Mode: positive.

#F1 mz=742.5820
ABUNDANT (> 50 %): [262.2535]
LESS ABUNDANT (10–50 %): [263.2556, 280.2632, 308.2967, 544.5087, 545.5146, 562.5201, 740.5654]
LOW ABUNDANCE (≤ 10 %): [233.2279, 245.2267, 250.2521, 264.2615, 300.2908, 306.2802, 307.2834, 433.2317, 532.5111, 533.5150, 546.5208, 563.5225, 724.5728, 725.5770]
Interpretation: Peaks explained: 562.5201 C36H68NO3+, 544.5087 C36H66NO2+, 262.2535 C18H32N+. C42H80NO9+; most likely C42H79NO9 as [M+H]+. No structure assigned. Class: Sphingolipids. Confidence 0.97. RT = 634 s

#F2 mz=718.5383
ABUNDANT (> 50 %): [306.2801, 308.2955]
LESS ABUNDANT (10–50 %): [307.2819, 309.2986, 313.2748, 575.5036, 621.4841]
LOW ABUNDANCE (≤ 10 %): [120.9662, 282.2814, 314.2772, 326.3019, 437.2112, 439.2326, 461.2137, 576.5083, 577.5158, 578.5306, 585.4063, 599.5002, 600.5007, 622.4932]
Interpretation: Main product ions: 308.2955 C20H38NO+, 306.2801 C20H36NO+. Ion formula C39H77NO8P+; adduct and structure open. Class: Glycerophospholipids. Confidence 0.95. RT = 564 s

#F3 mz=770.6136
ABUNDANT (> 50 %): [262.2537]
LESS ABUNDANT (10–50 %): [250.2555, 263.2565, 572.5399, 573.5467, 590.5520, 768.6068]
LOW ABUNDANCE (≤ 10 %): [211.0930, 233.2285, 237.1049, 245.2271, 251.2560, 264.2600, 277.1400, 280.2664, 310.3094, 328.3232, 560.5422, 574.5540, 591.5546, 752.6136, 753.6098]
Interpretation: Peaks explained: 590.5520 C38H72NO3+, 573.5467 C35H73O5+, 262.2537 C18H32N+. [M+H]+ of HexCer 38:2;O3, C44H83NO9. Confidence 0.98. RT = 669 s

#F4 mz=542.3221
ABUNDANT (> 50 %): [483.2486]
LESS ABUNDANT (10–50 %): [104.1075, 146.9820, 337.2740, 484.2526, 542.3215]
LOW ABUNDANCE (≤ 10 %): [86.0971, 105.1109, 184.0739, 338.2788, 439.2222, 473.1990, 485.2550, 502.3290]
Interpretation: Main product ions: 483.2486 C23H41NaO7P+, 337.2740 C21H37O3+, 146.9820 C2H5NaO4P+, 104.1075 C5H14NO+. C26H50NNaO7P+; most likely C26H50NO7P as [M+Na]+. No structure assigned. Class: Glycerophospholipids. Confidence 0.99. RT = 412 s

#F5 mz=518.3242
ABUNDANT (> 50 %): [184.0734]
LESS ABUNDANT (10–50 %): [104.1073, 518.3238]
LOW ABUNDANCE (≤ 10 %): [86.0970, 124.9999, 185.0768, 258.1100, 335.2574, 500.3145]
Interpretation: Fragment formulas: 184.0734 C5H15NO4P+, 124.9999 C2H6O4P+, 104.1073 C5H14NO+. Lipid: LPC 18:3 (C26H48NO7P, [M+H]+). Double-bond position and branching are not determined. RT = 393 s

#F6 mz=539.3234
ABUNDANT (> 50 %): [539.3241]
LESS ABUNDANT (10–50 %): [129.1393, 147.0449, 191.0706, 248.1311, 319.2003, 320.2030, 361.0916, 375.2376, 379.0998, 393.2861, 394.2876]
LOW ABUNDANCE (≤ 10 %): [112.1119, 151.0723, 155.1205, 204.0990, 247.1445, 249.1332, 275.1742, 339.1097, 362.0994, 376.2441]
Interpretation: Fragments: 191.0706 C11H11O3+, 147.0449 C9H7O2+, 129.1393 C7H17N2+. C30H43N4O5+; most likely C30H42N4O5 as [M+H]+. No structure assigned. Confidence 0.95. RT = 214 s.
Structure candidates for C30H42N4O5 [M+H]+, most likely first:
- COc1ccc(C=CC(=O)N2CCCCNCCCNC(c3ccc(O)cc3)CC(=O)NCCC2)cc1OC (in silico) 13%
- other 87%

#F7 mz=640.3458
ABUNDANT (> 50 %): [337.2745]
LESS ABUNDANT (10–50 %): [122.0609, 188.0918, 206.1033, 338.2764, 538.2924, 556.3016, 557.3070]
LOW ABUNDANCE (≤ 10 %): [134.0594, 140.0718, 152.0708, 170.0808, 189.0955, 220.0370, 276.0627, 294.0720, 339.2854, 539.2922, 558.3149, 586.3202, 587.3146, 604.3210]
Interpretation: C29H55NO12P+; most likely C29H54NO12P as [M+H]+. No structure assigned. Class: Glycerophospholipids. Confidence 0.98. RT = 401 s.
Structure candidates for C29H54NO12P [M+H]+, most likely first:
- CCCCCC=CCC=CCCCCCCCC(=O)OCC(O)COP(=O)(O)OCCNCC1(O)OCC(O)C(O)C1O 44%
- CCCCCC=CCC=CCCCCCCCC(=O)OC(CO)COP(=O)(O)OCCNCC1(O)OCC(O)C(O)C1O 27%
- Hexosyl LPE 18:2, CCCCCC=CCC=CCCCCCCCC(=O)OC(CO)COP(=O)(O)OCCNC1OC(CO)C(O)C(O)C1O 6%
- other 23%

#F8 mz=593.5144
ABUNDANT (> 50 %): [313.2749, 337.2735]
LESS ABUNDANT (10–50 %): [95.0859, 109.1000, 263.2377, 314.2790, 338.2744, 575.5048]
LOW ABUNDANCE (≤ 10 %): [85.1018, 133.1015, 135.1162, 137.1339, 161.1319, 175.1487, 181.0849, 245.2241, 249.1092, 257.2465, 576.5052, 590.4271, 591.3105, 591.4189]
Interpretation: Fragments: 575.5048 C37H67O4+, 313.2749 C19H37O3+, 263.2377 C18H31O+, 95.0859 C7H11+. C37H69O5+; most likely C37H68O5 as [M+H]+. No structure assigned. Class: Glycerolipids. Confidence 0.98. RT = 675 s

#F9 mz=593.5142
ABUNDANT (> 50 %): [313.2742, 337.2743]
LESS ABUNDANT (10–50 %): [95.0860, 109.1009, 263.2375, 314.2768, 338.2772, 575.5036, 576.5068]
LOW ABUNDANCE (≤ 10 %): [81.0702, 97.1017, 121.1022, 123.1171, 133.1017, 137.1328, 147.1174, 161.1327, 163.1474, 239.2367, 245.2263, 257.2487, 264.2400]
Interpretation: Main product ions: 575.5036 C37H67O4+, 337.2743 C21H37O3+, 313.2742 C19H37O3+, 263.2375 C18H31O+. C37H69O5+; most likely C37H68O5 as [M+H]+. No structure assigned. Class: Glycerolipids. Confidence 1.00. RT = 637 s

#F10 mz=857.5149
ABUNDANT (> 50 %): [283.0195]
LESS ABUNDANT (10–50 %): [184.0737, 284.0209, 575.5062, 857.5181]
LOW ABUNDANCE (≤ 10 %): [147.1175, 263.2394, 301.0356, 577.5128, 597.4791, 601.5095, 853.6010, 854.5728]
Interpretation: Main product ions: 575.5062 C37H67O4+, 283.0195 C6H13NaO9P+. C43H79NaO13P+; most likely C43H79O13P as [M+Na]+. No structure assigned. Class: Glycerophospholipids. Confidence 0.95. RT = 510 s

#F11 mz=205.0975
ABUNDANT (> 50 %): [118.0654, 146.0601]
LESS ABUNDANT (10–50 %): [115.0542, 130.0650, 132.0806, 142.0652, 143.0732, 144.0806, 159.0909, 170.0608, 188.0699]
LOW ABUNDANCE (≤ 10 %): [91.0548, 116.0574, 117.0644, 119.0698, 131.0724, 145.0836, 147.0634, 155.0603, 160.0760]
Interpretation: Main product ions: 146.0601 C9H8NO+, 144.0806 C10H10N+, 118.0654 C8H8N+. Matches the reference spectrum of Tryptophan. Formula C11H12N2O2, ion [M+H]+, structure NC(Cc1c[nH]c2ccccc12)C(=O)O. Belongs to Organoheterocyclic compounds > Indoles and derivatives. RT = 68 s

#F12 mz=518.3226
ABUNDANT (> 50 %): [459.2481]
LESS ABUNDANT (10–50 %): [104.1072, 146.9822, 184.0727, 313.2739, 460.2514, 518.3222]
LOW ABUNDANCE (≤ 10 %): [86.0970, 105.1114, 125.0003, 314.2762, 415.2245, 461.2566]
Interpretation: Assigned ions: 459.2481 C21H41NaO7P+, 313.2739 C19H37O3+, 146.9822 C2H5NaO4P+, 104.1072 C5H14NO+. Tentative: LPC 16:0 (C24H50NO7P, [M+Na]+). Belongs to lysophosphatidylcholine. RT = 425 s

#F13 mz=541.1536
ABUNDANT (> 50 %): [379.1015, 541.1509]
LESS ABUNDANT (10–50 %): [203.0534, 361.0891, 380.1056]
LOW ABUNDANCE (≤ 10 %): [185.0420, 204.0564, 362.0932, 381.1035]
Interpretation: Arillatose B, C22H30O14, [M+Na]+, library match (level 2). SMILES COc1cc(C=CC(=O)OCC2OC(OC3(CO)OC(CO)C(O)C3O)C(O)C(O)C2O)ccc1O Alternative with the same formula: Sibiricose A5 (COc1cc(C=CC(=O)OC2C(O)C(CO)OC2(CO)OC2OC(CO)C(O)C(O)C2O)ccc1O). Compound class: Cinnamic acids and derivatives. RT = 207 s

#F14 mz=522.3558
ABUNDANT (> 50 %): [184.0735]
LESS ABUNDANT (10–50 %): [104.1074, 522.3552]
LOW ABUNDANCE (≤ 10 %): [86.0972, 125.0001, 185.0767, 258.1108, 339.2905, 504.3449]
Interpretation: Fragments: 504.3449 C26H51NO6P+, 184.0735 C5H15NO4P+, 125.0001 C2H6O4P+, 104.1074 C5H14NO+, 86.0972 C5H12N+. Lipid: LPC 18:1 (C26H52NO7P, [M+H]+). The chain is known only by its carbons and double bonds. RT = 433 s

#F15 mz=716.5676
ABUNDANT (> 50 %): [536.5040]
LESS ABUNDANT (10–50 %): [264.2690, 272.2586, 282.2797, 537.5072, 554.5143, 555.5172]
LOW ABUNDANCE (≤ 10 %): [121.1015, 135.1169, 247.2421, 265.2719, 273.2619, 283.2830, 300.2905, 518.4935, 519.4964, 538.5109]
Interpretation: Assigned ions: 554.5143 C34H68NO4+, 536.5040 C34H66NO3+, 282.2797 C18H36NO+, 272.2586 C16H34NO2+. C40H78NO9+; most likely C40H77NO9 as [M+H]+. No structure assigned. Class: Sphingolipids. Confidence 0.99. RT = 608 s

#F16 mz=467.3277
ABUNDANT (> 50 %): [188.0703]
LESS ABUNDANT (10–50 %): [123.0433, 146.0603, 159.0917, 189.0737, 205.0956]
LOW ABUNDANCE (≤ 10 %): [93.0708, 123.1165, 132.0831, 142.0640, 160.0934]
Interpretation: Marker ions: 159.0917 tryptophan immonium. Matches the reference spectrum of FA 18:2 amide of tryptophan: C29H42N2O3, ion [M+H]+. Double-bond position and branching are not determined. Compound class: N-acyl amide. RT = 506 s

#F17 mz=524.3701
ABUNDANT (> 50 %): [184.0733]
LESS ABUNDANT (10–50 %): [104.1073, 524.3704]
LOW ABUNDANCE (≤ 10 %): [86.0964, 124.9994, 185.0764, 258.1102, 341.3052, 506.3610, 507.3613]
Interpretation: Main product ions: 506.3610 C26H53NO6P+, 184.0733 C5H15NO4P+, 104.1073 C5H14NO+. Fragments are those of a lysophosphatidylcholine. Mass fits LPC 18:0, C26H54NO7P, as [M+H]+. Branching and the place of the chain on the backbone are not determined. RT = 459 s

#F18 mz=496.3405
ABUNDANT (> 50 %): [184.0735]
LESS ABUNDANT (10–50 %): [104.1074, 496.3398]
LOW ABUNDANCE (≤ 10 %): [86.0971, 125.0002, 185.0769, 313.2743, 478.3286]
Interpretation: Assigned ions: 184.0735 C5H15NO4P+, 104.1074 C5H14NO+. Level 3: LPC 16:0 | C24H50NO7P | [M+H]+. RT = 424 s

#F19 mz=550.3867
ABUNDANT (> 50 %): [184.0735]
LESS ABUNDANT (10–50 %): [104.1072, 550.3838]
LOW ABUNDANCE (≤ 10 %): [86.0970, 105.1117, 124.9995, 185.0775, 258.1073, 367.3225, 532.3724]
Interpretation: Fragment formulas: 184.0735 C5H15NO4P+, 124.9995 C2H6O4P+, 104.1072 C5H14NO+. lysophosphatidylcholine; LPC 20:1; C28H56NO7P; [M+H]+. Double-bond position and branching are not determined. RT = 469 s

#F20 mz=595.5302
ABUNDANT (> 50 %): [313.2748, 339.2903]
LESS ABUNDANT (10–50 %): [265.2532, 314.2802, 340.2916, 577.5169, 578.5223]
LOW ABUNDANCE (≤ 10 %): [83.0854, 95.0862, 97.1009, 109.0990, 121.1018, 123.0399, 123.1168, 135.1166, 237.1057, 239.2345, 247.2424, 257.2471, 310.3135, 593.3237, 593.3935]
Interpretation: Assigned ions: 339.2903 C21H39O3+, 313.2748 C19H37O3+, 265.2532 C18H33O+. Tentative composition C37H71O5+. RT = 665 s

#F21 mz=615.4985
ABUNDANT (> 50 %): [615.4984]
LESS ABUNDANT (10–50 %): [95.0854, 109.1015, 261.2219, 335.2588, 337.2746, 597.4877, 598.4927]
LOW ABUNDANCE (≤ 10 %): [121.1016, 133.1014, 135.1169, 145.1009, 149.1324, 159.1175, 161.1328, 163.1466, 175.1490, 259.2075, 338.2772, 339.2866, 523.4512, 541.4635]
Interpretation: Ion formula C39H67O5+; adduct and structure open. Class: Glycerolipids. Confidence 1.00. RT = 631 s

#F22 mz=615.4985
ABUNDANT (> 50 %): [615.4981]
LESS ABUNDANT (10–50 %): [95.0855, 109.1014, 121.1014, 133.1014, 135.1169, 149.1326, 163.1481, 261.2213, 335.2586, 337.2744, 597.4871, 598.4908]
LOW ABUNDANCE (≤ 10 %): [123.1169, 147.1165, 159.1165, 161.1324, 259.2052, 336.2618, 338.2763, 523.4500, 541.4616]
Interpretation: Assigned ions: 337.2744 C21H37O3+, 335.2586 C21H35O3+, 261.2213 C18H29O+, 163.1481 C12H19+, 109.1014 C8H13+, 95.0855 C7H11+. Tentative composition C39H67O5+. RT = 596 s

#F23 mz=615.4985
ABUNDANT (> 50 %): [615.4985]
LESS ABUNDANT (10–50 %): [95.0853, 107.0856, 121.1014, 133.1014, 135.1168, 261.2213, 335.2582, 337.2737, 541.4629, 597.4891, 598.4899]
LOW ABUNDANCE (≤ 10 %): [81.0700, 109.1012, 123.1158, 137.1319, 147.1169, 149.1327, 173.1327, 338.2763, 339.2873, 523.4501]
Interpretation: Peaks explained: 597.4891 C39H65O4+, 337.2737 C21H37O3+, 335.2582 C21H35O3+, 261.2213 C18H29O+. Ion formula C39H67O5+; adduct and structure open. Class: Glycerolipids. Confidence 1.00. RT = 632 s

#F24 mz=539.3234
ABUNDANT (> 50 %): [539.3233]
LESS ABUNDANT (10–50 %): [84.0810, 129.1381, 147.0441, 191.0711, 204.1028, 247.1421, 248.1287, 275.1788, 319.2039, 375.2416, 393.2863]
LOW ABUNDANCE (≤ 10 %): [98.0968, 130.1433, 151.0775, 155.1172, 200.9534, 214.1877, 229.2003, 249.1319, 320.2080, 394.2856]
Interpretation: Main product ions: 248.1287 C14H18NO3+, 191.0711 C11H11O3+, 129.1381 C7H17N2+. C30H43N4O5+; most likely C30H42N4O5 as [M+H]+. No structure assigned. Confidence 0.98. RT = 224 s.
Structure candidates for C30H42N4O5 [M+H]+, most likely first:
- COc1ccc(C=CC(=O)N2CCCCNCCCNC(c3ccc(O)cc3)CC(=O)NCCC2)cc1OC (in silico) 13%
- other 87%

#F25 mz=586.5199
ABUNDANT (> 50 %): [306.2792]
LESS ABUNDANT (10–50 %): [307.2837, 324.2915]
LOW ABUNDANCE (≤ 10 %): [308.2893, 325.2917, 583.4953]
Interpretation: Fragment formulas: 324.2915 C20H38NO2+, 306.2792 C20H36NO+. C38H68NO3+; most likely C38H67NO3 as [M+H]+. No structure assigned. Class: Fatty Acyls. Confidence 0.94. RT = 691 s.
Structure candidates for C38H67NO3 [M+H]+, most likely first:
- CCCCCC=CCC=CCCCCCCCC(=O)NCCOC(=O)CCCCCCCC=CCC=CCCCCC (in silico) 18%
- CCCCCC=CCC=CCCCCCCCC(=O)N(CCO)C(=O)CCCCCCCC=CCC=CCCCCC 4%
- other 78%

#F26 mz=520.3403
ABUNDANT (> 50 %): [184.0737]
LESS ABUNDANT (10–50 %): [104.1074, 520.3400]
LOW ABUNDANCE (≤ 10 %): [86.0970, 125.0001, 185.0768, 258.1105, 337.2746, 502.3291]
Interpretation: Peaks explained: 184.0737 C5H15NO4P+, 125.0001 C2H6O4P+, 104.1074 C5H14NO+, 86.0970 C5H12N+. LPC 18:2, C26H50NO7P, [M+H]+; lysophosphatidylcholine by its class-specific fragments. The chain is known only by its carbons and double bonds. RT = 412 s

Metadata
Source given for the study: food metagenome
MS platform: maXis
Preparation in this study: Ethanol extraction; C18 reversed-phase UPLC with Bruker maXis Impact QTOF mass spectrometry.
Method: C18 RP-UPLC, Bruker maXis Impact QTOF
Extract: ethanol
Material: food
Dataset: ONR - Human Diet - QTOF
MassIVE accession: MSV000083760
